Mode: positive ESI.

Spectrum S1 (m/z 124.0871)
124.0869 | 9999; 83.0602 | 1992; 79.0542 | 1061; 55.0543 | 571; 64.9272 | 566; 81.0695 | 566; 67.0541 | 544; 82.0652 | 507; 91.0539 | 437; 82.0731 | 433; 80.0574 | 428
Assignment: Ion formula C6H10N3+; adduct and structure open. Eluted at 796 s.
Peak formulas, by exact mass: m/z 55.0543 C4H7+; m/z 67.0541 C5H7+; m/z 82.0652 C5H8N+; m/z 83.0602 C4H7N2+; m/z 124.0869 C6H10N3+ precursor

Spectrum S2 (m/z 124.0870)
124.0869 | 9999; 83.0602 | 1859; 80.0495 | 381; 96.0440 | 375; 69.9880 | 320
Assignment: Ion formula C6H10N3+; adduct and structure open. Eluted at 802 s.
Peak formulas, by exact mass: m/z 80.0495 C5H6N+; m/z 83.0602 C4H7N2+; m/z 124.0869 C6H10N3+ precursor

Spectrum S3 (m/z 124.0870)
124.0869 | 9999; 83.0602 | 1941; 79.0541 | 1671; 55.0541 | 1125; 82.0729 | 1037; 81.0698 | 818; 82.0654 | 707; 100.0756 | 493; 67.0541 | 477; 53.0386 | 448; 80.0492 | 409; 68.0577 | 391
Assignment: Ion formula C6H10N3+; adduct and structure open. Eluted at 808 s.
Peak formulas, by exact mass: m/z 53.0386 C4H5+; m/z 55.0541 C4H7+; m/z 67.0541 C5H7+; m/z 80.0492 C5H6N+; m/z 82.0654 C5H8N+; m/z 83.0602 C4H7N2+; m/z 124.0869 C6H10N3+ precursor

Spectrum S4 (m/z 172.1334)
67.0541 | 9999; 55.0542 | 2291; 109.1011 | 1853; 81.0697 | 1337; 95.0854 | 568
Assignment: Ion formula C9H18NO2+; adduct and structure open. Eluted at 808 s.
Peak formulas, by exact mass: m/z 55.0542 C4H7+; m/z 67.0541 C5H7+; m/z 81.0697 C6H9+; m/z 95.0854 C7H11+; m/z 109.1011 C8H13+

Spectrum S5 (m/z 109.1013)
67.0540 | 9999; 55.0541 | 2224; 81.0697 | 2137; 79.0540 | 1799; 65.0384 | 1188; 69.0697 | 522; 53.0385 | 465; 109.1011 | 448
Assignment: Ion formula C8H13+; adduct and structure open. Eluted at 809 s.
Peak formulas, by exact mass: m/z 53.0385 C4H5+; m/z 55.0541 C4H7+; m/z 65.0384 C5H5+; m/z 67.0540 C5H7+; m/z 69.0697 C5H9+; m/z 79.0540 C6H7+; m/z 81.0697 C6H9+; m/z 109.1011 C8H13+ precursor

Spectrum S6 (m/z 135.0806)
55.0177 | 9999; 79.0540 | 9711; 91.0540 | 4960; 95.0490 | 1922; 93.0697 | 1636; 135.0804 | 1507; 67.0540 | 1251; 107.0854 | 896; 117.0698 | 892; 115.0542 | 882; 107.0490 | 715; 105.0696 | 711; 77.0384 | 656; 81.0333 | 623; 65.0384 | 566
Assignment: Ion formula C9H11O+; adduct and structure open. Eluted at 809 s.
Peak formulas, by exact mass: m/z 55.0177 C3H3O+; m/z 65.0384 C5H5+; m/z 67.0540 C5H7+; m/z 77.0384 C6H5+; m/z 79.0540 C6H7+; m/z 81.0333 C5H5O+; m/z 91.0540 C7H7+; m/z 93.0697 C7H9+; m/z 95.0490 C6H7O+; m/z 105.0696 C8H9+; m/z 107.0490 C7H7O+; m/z 107.0854 C8H11+; m/z 117.0698 C9H9+; m/z 135.0804 C9H11O+ precursor

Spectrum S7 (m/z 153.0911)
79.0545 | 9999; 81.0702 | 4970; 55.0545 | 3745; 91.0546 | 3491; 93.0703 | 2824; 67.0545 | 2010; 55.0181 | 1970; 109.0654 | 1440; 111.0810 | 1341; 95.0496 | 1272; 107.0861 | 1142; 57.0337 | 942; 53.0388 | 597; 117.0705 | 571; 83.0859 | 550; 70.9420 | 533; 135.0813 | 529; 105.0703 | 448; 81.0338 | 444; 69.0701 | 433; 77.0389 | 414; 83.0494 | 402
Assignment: C9H13O2+; most likely C9H12O2 as [M+H]+. No structure assigned. Eluted at 809 s.
Peak formulas, by exact mass: m/z 53.0388 C4H5+; m/z 55.0181 C3H3O+; m/z 55.0545 C4H7+; m/z 57.0337 C3H5O+; m/z 67.0545 C5H7+; m/z 69.0701 C5H9+; m/z 77.0389 C6H5+; m/z 79.0545 C6H7+; m/z 81.0338 C5H5O+; m/z 81.0702 C6H9+; m/z 83.0494 C5H7O+; m/z 83.0859 C6H11+; m/z 91.0546 C7H7+; m/z 93.0703 C7H9+; m/z 95.0496 C6H7O+; m/z 105.0703 C8H9+; m/z 107.0861 C8H11+; m/z 109.0654 C7H9O+; m/z 111.0810 C7H11O+; m/z 117.0705 C9H9+; m/z 135.0813 C9H11O+

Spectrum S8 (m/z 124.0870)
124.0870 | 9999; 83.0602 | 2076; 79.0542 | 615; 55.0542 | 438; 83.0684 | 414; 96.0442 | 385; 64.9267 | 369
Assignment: Ion formula C6H10N3+; adduct and structure open. Eluted at 812 s.
Peak formulas, by exact mass: m/z 55.0542 C4H7+; m/z 83.0602 C4H7N2+; m/z 124.0870 C6H10N3+ precursor

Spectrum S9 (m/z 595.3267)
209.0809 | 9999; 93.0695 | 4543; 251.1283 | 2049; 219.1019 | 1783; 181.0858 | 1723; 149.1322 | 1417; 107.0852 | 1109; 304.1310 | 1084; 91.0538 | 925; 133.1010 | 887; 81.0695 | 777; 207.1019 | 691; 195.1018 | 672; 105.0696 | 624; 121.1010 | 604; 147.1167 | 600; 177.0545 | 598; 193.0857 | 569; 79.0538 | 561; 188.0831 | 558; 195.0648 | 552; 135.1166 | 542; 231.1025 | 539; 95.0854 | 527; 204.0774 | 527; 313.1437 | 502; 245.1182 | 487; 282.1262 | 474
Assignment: C35H47O8+ fits the precursor and fragments; [M+H]+ of C35H46O8. Structure not assigned. Eluted at 814 s.
Peak formulas, by exact mass: m/z 79.0538 C6H7+; m/z 81.0695 C6H9+; m/z 91.0538 C7H7+; m/z 93.0695 C7H9+; m/z 95.0854 C7H11+; m/z 105.0696 C8H9+; m/z 107.0852 C8H11+; m/z 121.1010 C9H13+; m/z 133.1010 C10H13+; m/z 135.1166 C10H15+; m/z 147.1167 C11H15+; m/z 149.1322 C11H17+; m/z 177.0545 C10H9O3+; m/z 181.0858 C10H13O3+; m/z 193.0857 C11H13O3+; m/z 195.0648 C10H11O4+; m/z 195.1018 C11H15O3+; m/z 207.1019 C12H15O3+; m/z 209.0809 C11H13O4+; m/z 219.1019 C13H15O3+; m/z 251.1283 C14H19O4+; m/z 304.1310 C17H20O5+•; m/z 313.1437 C19H21O4+

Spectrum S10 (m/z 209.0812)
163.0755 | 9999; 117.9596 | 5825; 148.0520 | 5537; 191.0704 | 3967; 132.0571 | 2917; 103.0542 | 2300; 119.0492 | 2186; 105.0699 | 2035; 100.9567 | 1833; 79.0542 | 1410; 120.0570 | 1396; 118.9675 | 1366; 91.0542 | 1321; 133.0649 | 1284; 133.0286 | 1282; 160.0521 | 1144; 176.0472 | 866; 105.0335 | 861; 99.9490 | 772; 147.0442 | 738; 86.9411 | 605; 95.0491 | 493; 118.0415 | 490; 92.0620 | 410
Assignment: Ion formula C11H13O4+; adduct and structure open. Class: Cinnamic acids and derivatives. May be an in-source fragment of S9. Eluted at 816 s.
Peak formulas, by exact mass: m/z 79.0542 C6H7+; m/z 91.0542 C7H7+; m/z 95.0491 C6H7O+; m/z 103.0542 C8H7+; m/z 105.0335 C7H5O+; m/z 105.0699 C8H9+; m/z 119.0492 C8H7O+; m/z 120.0570 C8H8O+•; m/z 132.0571 C9H8O+•; m/z 133.0286 C8H5O2+; m/z 133.0649 C9H9O+; m/z 147.0442 C9H7O2+; m/z 148.0520 C9H8O2+•; m/z 160.0521 C10H8O2+•; m/z 163.0755 C10H11O2+; m/z 191.0704 C11H11O3+

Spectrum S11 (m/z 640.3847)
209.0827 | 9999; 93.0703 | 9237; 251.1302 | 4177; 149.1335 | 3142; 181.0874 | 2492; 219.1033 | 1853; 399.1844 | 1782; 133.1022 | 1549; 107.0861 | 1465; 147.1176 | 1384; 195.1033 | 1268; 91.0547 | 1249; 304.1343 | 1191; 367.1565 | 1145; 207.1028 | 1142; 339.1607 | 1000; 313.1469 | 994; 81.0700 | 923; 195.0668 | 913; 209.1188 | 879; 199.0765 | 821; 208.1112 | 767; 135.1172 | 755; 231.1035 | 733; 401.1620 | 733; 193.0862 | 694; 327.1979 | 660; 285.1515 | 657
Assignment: Ion formula C37H54NO8+; adduct and structure open. Eluted at 828 s.
Peak formulas, by exact mass: m/z 81.0700 C6H9+; m/z 91.0547 C7H7+; m/z 93.0703 C7H9+; m/z 107.0861 C8H11+; m/z 135.1172 C10H15+; m/z 147.1176 C11H15+; m/z 193.0862 C11H13O3+; m/z 195.1033 C14H13N+•; m/z 208.1112 C15H14N+; m/z 209.0827 C14H11NO+•; m/z 219.1033 C16H13N+•; m/z 251.1302 C17H17NO+•; m/z 339.1607 C24H21NO+•

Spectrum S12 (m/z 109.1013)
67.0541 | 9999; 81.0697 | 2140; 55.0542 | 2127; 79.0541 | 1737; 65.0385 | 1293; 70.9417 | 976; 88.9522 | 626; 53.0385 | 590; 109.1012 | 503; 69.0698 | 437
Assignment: Ion formula C8H13+; adduct and structure open. May be an in-source fragment. Eluted at 832 s.
Peak formulas, by exact mass: m/z 53.0385 C4H5+; m/z 55.0542 C4H7+; m/z 65.0385 C5H5+; m/z 67.0541 C5H7+; m/z 69.0698 C5H9+; m/z 79.0541 C6H7+; m/z 81.0697 C6H9+; m/z 109.1012 C8H13+ precursor

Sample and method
Sample origin: Piper
Acquired on: Orbitrap ID-X
Preparation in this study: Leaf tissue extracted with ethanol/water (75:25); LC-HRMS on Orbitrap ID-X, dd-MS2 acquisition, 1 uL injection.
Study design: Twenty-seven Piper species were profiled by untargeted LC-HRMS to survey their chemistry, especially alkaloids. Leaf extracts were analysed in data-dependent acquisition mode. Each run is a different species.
Extract: ethanol/water 75:25
Method: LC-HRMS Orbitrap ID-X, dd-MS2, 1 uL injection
Material: leaf
Data set: Piper Plants LC-HRMS Screening
